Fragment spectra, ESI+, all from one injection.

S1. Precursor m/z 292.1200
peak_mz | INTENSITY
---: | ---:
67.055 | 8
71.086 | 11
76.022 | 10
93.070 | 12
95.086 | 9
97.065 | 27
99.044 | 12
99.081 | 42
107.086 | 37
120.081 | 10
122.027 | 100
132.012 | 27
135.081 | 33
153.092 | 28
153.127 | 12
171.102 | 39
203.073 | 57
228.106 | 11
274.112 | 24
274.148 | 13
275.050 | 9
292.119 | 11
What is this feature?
C12H22NO5S+; most likely C12H21NO5S as [M+H]+. No structure assigned. Class: Carboxylic acids and derivatives. Retention 2.9 min.

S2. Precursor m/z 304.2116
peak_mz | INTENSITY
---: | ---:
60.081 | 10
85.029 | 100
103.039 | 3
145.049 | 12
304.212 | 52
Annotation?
Assigned ions: 145.049 C6H9O4+, 85.029 C4H5O2+, 60.081 C3H10N+. Level 3: CAR 8:0;O | C15H29NO5 | [M+H]+. Retention 2.9 min.

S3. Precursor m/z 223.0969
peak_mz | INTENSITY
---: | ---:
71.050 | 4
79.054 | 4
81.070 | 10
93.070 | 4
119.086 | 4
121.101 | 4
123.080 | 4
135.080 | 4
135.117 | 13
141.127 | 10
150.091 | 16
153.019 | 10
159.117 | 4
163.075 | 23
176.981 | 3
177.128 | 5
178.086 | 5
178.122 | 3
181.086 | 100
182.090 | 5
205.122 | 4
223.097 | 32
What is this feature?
Peaks explained: 181.086 C10H13O3+, 163.075 C10H11O2+, 135.117 C10H15+, 81.070 C6H9+. The ion is C12H15O4+. Retention 2.9 min.

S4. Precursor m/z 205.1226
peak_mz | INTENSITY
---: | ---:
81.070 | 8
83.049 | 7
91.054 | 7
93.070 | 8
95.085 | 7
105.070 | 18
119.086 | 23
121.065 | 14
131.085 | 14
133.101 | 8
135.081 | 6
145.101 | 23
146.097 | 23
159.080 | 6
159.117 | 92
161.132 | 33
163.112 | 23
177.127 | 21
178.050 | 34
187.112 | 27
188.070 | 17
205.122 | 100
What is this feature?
Fragments: 187.112 C13H15O+, 161.132 C12H17+, 159.117 C12H15+, 119.086 C9H11+. The ion is C13H17O2+. Retention 2.9 min.
Candidates for C13H18O3 [M+H-H2O]+, with the chance of each: 0.06 CC1(C)CC2=C(C3COC(=O)C3CC2)C1O | 0.05 CC1(C)CCC(O)C2=C1C1OC(=O)CC1C2 | 0.89 none of these

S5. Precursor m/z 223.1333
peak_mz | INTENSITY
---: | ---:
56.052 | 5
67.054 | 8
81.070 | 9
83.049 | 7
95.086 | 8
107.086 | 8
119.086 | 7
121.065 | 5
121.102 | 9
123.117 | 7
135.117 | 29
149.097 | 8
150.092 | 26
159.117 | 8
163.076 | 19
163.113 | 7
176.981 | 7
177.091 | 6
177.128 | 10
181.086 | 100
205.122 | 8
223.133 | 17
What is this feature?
Main product ions: 181.086 C10H13O3+, 177.128 C12H17O+, 163.076 C10H11O2+, 135.117 C10H15+, 121.102 C9H13+, 81.070 C6H9+. The ion is C13H19O3+. Retention 2.9 min.

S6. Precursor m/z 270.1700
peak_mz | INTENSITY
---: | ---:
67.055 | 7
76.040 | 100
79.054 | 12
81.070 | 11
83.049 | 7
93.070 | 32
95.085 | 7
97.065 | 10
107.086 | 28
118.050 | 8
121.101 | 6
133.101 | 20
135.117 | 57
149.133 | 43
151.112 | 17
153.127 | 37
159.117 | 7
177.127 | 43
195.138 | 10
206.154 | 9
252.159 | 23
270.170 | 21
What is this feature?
C14H24NO4+; most likely C14H23NO4 as [M+H]+. No structure assigned. Class: Carboxylic acids and derivatives. Retention 2.9 min.
Candidates for C14H23NO4 [M+H]+, with the chance of each: 0.12 CCCCCC1C(=O)CCC1CC(=O)NCC(=O)O (in silico) | 0.88 none of these

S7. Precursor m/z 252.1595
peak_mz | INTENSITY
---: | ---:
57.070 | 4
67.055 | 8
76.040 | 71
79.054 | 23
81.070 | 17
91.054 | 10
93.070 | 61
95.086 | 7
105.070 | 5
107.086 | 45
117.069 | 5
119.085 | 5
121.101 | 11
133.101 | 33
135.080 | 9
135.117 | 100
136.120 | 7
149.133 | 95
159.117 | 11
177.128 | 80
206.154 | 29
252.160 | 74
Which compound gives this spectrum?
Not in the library, but it fragments like *N=CC(=O)O with * = one 8:1 acyl chain offset by +54.0470 = +C4H6. Ion C14H22NO3+, neutral C14H21NO3. The formula is firmer than the structure. May be an in-source fragment of S6. Retention 2.9 min.

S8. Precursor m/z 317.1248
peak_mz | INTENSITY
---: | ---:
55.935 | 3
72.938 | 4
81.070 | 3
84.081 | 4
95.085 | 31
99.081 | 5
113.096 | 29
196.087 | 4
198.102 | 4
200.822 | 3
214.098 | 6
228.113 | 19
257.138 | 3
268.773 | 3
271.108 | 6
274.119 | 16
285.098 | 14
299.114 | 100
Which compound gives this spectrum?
C15H17N4O4+; most likely C15H16N4O4 as [M+H]+. No structure assigned. Class: Pteridines and derivatives. Retention 3.0 min.

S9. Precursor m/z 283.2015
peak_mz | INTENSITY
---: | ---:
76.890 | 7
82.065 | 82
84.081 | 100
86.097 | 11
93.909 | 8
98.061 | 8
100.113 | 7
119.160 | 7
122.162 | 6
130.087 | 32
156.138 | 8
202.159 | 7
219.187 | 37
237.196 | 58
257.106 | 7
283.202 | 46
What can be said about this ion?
Main product ions: 237.196 C14H25N2O+, 156.138 C9H18NO+, 130.087 C6H12NO2+, 86.097 C5H12N+, 84.081 C5H10N+, 82.065 C5H8N+. The ion is C15H27N2O3+. Class: Carboxylic acids and derivatives. Retention 3.0 min.

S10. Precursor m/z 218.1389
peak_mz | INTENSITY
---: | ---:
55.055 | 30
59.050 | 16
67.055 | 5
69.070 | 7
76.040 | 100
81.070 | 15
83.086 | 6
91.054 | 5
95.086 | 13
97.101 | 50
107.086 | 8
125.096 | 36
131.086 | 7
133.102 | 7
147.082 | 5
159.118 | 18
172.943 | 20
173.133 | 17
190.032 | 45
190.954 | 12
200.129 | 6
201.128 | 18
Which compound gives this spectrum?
The ion is C10H20NO4+. Class: Carboxylic acids and derivatives. Retention 3.0 min.

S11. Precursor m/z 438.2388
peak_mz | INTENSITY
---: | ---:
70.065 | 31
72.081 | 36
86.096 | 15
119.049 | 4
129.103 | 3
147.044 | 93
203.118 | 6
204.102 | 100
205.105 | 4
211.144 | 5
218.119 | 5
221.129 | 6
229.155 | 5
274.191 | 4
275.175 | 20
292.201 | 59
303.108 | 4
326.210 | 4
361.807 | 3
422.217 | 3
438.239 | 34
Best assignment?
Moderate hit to Dicoumaroyl Spermidine, O=C(C=Cc1ccc(O)cc1)NCCCCNCCCNC(=O)C=Cc1ccc(O)cc1; C25H31N3O4 as [M+H]+. The formula is firmer than the structure. Compound class: Benzenoids > Benzene and substituted derivatives. Retention 3.0 min.

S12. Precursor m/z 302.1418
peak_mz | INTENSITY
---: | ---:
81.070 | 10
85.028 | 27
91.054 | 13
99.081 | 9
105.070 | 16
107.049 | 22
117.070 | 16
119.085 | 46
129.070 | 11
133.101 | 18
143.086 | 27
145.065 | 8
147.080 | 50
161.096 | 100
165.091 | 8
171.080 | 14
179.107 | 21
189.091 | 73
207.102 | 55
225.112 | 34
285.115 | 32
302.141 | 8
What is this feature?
The ion is C14H24NO4S+. Retention 3.0 min.

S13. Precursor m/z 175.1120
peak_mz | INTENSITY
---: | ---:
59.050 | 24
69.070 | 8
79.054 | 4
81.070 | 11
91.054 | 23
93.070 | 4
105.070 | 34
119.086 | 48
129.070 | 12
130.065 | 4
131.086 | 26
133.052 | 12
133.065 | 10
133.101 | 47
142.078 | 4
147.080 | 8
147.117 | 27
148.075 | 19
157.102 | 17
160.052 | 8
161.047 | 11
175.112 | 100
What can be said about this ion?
The ion is C12H15O+. Retention 3.0 min.

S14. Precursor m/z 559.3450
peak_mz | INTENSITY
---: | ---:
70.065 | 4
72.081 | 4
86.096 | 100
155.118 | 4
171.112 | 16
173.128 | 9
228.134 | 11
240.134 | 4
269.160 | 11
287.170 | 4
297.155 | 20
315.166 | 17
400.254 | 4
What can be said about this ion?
C25H47N6O8+; most likely C25H46N6O8 as [M+H]+. No structure assigned. Class: Carboxylic acids and derivatives. Retention 3.1 min.

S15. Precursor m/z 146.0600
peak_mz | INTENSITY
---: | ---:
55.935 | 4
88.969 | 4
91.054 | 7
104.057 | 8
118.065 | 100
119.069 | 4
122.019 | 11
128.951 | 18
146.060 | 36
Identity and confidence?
The ion is C9H8NO+. Class: Indoles and derivatives. Retention 3.1 min.

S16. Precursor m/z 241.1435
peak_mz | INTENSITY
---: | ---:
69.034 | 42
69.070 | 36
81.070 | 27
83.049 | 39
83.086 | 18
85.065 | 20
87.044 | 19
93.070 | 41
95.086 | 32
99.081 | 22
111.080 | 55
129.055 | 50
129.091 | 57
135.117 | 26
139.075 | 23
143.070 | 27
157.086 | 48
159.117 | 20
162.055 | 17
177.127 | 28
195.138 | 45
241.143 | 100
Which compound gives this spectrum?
C13H21O4+; most likely C13H20O4 as [M+H]+. No structure assigned. Retention 3.1 min.

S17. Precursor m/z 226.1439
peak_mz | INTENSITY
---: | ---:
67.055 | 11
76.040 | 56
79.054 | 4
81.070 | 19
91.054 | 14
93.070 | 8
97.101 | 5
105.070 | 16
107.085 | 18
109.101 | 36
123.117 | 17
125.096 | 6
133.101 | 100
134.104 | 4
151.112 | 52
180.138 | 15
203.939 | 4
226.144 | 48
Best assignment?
The ion is C12H20NO3+. Class: Carboxylic acids and derivatives. Retention 3.1 min.

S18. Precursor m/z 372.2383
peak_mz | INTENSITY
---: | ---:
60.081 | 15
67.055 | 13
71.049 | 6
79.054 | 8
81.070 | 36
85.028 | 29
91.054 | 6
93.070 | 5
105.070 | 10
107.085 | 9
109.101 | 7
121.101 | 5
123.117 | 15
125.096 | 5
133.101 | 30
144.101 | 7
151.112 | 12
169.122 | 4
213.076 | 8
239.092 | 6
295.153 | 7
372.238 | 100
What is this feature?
Assigned ions: 133.101 C10H13+, 123.117 C9H15+, 85.028 C4H5O2+, 81.070 C6H9+. Lipid: CAR 12:2;O2 (C19H33NO6, [M+H]+). Retention 3.1 min.

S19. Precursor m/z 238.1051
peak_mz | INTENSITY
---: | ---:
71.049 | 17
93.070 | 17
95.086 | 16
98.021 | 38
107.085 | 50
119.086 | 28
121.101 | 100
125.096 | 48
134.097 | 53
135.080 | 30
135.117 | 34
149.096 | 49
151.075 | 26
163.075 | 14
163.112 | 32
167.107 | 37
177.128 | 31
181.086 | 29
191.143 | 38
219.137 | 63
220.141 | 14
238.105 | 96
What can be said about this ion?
C10H17NNaO4+; most likely C10H17NO4 as [M+Na]+. No structure assigned. Class: Carboxylic acids and derivatives. Another ion of the same compound would help confirm this. Retention 3.1 min.

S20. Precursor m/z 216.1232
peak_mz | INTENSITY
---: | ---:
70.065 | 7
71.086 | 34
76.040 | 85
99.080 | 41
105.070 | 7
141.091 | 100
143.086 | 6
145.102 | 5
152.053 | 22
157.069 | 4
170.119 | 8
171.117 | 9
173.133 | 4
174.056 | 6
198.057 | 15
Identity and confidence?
Peaks explained: 141.091 C8H13O2+, 99.080 C6H11O+, 76.040 C2H6NO2+, 71.086 C5H11+. C10H18NO4+; most likely C10H17NO4 as [M+H]+. No structure assigned. Class: Carboxylic acids and derivatives. Retention 3.1 min.
Candidates for C10H17NO4 [M+H]+, with the chance of each: 0.21 CCCCCC(=O)CC(=O)NCC(=O)O (in silico) | 0.79 none of these

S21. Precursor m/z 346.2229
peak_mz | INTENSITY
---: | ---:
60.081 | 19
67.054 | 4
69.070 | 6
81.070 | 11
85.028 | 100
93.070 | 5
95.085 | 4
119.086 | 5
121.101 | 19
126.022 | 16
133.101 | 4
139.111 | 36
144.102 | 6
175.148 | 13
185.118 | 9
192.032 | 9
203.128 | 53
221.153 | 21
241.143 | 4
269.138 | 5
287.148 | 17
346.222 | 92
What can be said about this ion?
[M+H]+ of CAR 10:1;O2, C17H31NO6 (rule-based lipid annotation). Retention 3.1 min.

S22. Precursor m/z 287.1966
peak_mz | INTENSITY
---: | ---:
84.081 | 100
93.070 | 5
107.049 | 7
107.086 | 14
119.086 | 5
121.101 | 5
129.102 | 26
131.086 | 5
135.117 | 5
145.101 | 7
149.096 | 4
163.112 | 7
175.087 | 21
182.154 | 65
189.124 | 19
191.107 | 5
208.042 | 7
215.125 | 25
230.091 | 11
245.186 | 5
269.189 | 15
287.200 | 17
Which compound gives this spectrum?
Peaks explained: 182.154 C11H20NO+, 84.081 C5H10N+. C14H27N2O4+; most likely C14H26N2O4 as [M+H]+. No structure assigned. Class: Carboxylic acids and derivatives. Retention 3.2 min.
Candidates for C14H26N2O4 [M+H]+, with the chance of each: 0.22 CCCCCC(=O)NCCCCC(NC(C)=O)C(=O)O (in silico) | 0.78 none of these

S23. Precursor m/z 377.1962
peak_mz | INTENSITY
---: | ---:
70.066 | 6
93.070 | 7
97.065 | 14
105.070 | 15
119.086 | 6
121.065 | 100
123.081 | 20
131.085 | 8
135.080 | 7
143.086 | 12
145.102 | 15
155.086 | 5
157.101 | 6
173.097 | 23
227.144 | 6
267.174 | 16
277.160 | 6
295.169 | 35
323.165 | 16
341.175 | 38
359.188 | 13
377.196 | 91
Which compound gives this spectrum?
C21H29O6+; most likely C21H28O6 as [M+H]+. No structure assigned. Class: Steroids and steroid derivatives. Retention 3.2 min.
Candidates for C21H28O6 [M+H]+, with the chance of each: 0.06 CC12CCC(=O)C=C1CCC1C2C(O)CC2(C)C1CCC2(O)C(=O)C(=O)O (in silico) | 0.05 CC12CC(C=O)C(=O)C=C1CCC1C2C(O)CC2(C)C1CCC2(O)C(=O)O | 0.89 none of these

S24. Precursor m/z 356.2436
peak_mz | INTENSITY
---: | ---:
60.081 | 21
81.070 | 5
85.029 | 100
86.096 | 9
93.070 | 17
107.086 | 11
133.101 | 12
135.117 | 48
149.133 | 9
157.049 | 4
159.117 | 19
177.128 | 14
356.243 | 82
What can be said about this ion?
Main product ions: 135.117 C10H15+, 85.029 C4H5O2+, 60.081 C3H10N+. Fragments are those of a acylcarnitine. Mass fits CAR 12:2;O, C19H33NO5, as [M+H]+. Retention 3.2 min.

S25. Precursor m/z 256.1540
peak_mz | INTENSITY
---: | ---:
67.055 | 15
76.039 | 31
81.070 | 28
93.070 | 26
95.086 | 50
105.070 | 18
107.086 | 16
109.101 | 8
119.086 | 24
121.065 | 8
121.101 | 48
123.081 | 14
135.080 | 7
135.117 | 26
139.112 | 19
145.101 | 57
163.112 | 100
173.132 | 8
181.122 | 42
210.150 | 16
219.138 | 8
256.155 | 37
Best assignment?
The ion is C13H22NO4+. Class: Carboxylic acids and derivatives. Retention 3.2 min.

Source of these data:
Species: Mus musculus
MS platform: Q Exactive
Preparation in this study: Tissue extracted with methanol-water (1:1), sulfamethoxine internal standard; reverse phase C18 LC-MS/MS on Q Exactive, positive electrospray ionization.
Sex: female
Material: kidney
Extract: methanol-water (1:1)
Method: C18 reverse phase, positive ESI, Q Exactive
Study: ABX 3D Mouse Plates 17-21
Accession: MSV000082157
